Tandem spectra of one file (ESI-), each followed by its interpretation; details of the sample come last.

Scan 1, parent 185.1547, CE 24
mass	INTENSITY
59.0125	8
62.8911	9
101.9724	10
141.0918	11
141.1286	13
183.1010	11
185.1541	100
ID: Ion C11H21O2-, likely [M-H]- of C11H22O2; structure open. Estimated probability 0.93. It comes off at 3 s.
Peak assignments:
- m/z 59.0125 C2H3O2-
- m/z 141.0918 C8H13O2- loss of C3H8
- m/z 141.1286 C9H17O- loss of C2H4O
- m/z 185.1541 C11H21O2- (precursor)

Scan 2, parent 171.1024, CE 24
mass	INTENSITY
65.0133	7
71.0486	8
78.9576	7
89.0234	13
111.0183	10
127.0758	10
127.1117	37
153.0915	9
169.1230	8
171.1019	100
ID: The ion is C9H15O3-. Estimated probability 0.91. It comes off at 24 s.
Peak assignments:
- m/z 89.0234 C3H5O3- loss of C6H10
- m/z 127.0758 C7H11O2- loss of C2H4O
- m/z 127.1117 C8H15O- loss of CO2
- m/z 153.0915 C9H13O2- loss of H2O
- m/z 171.1019 C9H15O3- (precursor)

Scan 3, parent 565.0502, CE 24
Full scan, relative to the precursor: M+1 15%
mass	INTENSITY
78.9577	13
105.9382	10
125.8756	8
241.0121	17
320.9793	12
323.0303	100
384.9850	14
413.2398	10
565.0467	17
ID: Neutral formula C15H24N2O17P2 ([M-H]-); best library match Uridine diphosphate glucose, SMILES O=c1ccn(C2OC(COP(=O)(O)OP(=O)(O)OC3OC(CO)C(O)C(O)C3O)C(O)C2O)c(=O)[nH]1. No standard was run, so an isomer is possible. Class: Pyrimidine nucleotides. It comes off at 52 s.
Peak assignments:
- m/z 78.9577 O3P-
- m/z 384.9850 C9H11N2O11P2-
- m/z 565.0467 C15H23N2O17P2- (precursor)

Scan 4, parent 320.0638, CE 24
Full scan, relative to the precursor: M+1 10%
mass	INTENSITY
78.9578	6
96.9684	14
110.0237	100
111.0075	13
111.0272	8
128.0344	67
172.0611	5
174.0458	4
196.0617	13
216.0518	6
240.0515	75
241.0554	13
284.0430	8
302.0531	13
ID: Ion C11H14NO10-, likely [M-H]- of C11H15NO10; structure open. Class: Carboxylic acids and derivatives. Estimated probability 0.98. It comes off at 58 s.
Peak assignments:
- m/z 110.0237 C5H4NO2-
- m/z 111.0075 C5H3O3-
- m/z 128.0344 C5H6NO3-
- m/z 172.0611 C7H10NO4-
- m/z 196.0617 C9H10NO4-
- m/z 216.0518 C8H10NO6-
- m/z 240.0515 C10H10NO6- loss of CH4O4
- m/z 284.0430 C11H10NO8- loss of 2 H2O
- m/z 302.0531 C11H12NO9- loss of H2O
Ranked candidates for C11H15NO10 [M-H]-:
- O=C(O)CCC(NC(=O)CC(O)(CC(=O)O)C(=O)O)C(=O)O: 0.47
- O=C(O)CCC(NC(=O)C(O)(CC(=O)O)CC(=O)O)C(=O)O: 0.30
- other: 0.23

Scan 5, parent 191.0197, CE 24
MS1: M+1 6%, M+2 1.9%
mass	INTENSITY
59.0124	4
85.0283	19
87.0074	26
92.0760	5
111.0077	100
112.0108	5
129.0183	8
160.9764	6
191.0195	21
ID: Neutral formula C6H8O7 ([M-H]-); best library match Citric acid, SMILES O=C(O)CC(O)(CC(=O)O)C(=O)O. Regioisomers cannot be ruled out by MS2. (Organic acids and derivatives > Carboxylic acids and derivatives). It comes off at 56 s.
Peak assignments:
- m/z 85.0283 C4H5O2-
- m/z 87.0074 C3H3O3-
- m/z 111.0077 C5H3O3- loss of CH4O4
- m/z 129.0183 C5H5O4- loss of CH2O3
- m/z 191.0195 C6H7O7- (precursor)

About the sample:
Organism: Homo sapiens
Acquired on: Thermo Q Exactive Orbitrap
Study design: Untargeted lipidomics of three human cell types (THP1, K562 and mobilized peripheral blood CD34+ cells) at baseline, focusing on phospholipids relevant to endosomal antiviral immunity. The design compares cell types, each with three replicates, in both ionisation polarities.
This injection: genotype: IFITM3 overexpression; material: cultured cells; strain: K562; chromatography: Reversed phase; ACQUITY UPLC HSS T3 (150 x 2.1mm,1.8um); group: K562 Oe-IFITM3
Dataset: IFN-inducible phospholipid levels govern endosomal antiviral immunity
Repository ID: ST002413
